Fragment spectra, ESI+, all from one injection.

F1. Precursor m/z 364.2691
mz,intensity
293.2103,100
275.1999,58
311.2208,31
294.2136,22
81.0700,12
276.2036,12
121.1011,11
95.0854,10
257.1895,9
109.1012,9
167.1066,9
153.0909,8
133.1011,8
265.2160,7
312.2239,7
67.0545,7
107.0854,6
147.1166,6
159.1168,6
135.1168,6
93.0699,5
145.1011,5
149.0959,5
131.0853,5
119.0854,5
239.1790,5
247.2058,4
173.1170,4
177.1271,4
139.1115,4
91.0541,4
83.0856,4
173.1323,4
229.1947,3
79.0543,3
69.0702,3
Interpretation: Likely formula C18H34O6 ([M+NH4]+, ion C18H38NO6+). RT = 3.7 min.
Candidates for C18H34O6 [M+NH4]+, with the chance of each: Phloionic acid, O=C(O)CCCCCCCC(O)C(O)CCCCCCCC(=O)O: 0.46 | none of these: 0.54
Peak formulas, by exact mass: 67.0545 = C5H7+ | 81.0700 = C6H9+ | 93.0699 = C7H9+ | 95.0854 = C7H11+ | 107.0854 = C8H11+ | 109.1012 = C8H13+ | 119.0854 = C9H11+ | 121.1011 = C9H13+ | 131.0853 = C10H11+ | 133.1011 = C10H13+ | 135.1168 = C10H15+ | 145.1011 = C11H13+ | 147.1166 = C11H15+ | 149.0959 = C10H13O+ | 153.0909 = C9H13O2+ | 159.1168 = C12H15+ | 167.1066 = C10H15O2+ | 173.1170 = C9H17O3+ | 177.1271 = C12H17O+ | 247.2058 = C17H27O+ | 265.2160 = C17H29O2+ (loss of CH9NO4) | 275.1999 = C18H27O2+ (loss of H11NO4) | 293.2103 = C18H29O3+ (loss of H9NO3) | 311.2208 = C18H31O4+ (loss of 2 H2O + NH3)

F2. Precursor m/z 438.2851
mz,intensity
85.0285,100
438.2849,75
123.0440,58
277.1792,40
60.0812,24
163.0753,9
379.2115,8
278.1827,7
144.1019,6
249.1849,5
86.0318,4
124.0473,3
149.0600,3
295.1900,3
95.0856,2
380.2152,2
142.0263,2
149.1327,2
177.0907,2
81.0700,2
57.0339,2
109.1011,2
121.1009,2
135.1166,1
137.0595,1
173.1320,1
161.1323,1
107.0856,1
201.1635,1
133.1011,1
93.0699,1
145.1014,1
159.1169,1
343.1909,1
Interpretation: Fragments are those of a acylcarnitine. Mass fits CAR 17:4;O2, C24H39NO6, as [M+H]+. RT = 3.7 min.
Peak formulas, by exact mass: 60.0812 = C3H10N+ | 85.0285 = C4H5O2+ | 123.0440 = C7H7O2+ | 144.1019 = C7H14NO2+ | 163.0753 = C10H11O2+ | 249.1849 = C16H25O2+ | 277.1792 = C17H25O3+ | 379.2115 = C21H31O6+ (loss of C3H9N) | 438.2849 = precursor

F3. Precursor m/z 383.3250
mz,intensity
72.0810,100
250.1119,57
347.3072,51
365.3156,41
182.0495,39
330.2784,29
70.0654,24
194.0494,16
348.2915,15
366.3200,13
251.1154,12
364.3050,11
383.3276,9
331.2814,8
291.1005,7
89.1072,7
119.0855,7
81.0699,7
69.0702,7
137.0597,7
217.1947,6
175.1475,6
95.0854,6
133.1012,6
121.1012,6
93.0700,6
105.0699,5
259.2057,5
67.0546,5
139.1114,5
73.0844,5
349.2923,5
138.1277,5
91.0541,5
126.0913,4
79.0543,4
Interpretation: Likely formula C22H42N2O3 ([M+H]+, ion C22H43N2O3+). RT = 3.7 min.
Peak formulas, by exact mass: 67.0546 = C5H7+ | 69.0702 = C5H9+ | 70.0654 = C4H8N+ | 72.0810 = C4H10N+ | 81.0699 = C6H9+ | 89.1072 = C4H13N2+ | 91.0541 = C7H7+ | 93.0700 = C7H9+ | 95.0854 = C7H11+ | 105.0699 = C8H9+ | 119.0855 = C9H11+ | 121.1012 = C9H13+ | 126.0913 = C7H12NO+ | 133.1012 = C10H13+ | 137.0597 = C8H9O2+ | 138.1277 = C9H16N+ | 139.1114 = C9H15O+ | 175.1475 = C13H19+ | 330.2784 = C22H36NO+ (loss of 2 H2O + NH3) | 347.3072 = C22H39N2O+ (loss of 2 H2O) | 348.2915 = C22H38NO2+ (loss of H2O + NH3) | 365.3156 = C22H41N2O2+ (loss of H2O) | 383.3276 = precursor

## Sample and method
Sample origin: Mus musculus
Instrument: Q Exactive
Run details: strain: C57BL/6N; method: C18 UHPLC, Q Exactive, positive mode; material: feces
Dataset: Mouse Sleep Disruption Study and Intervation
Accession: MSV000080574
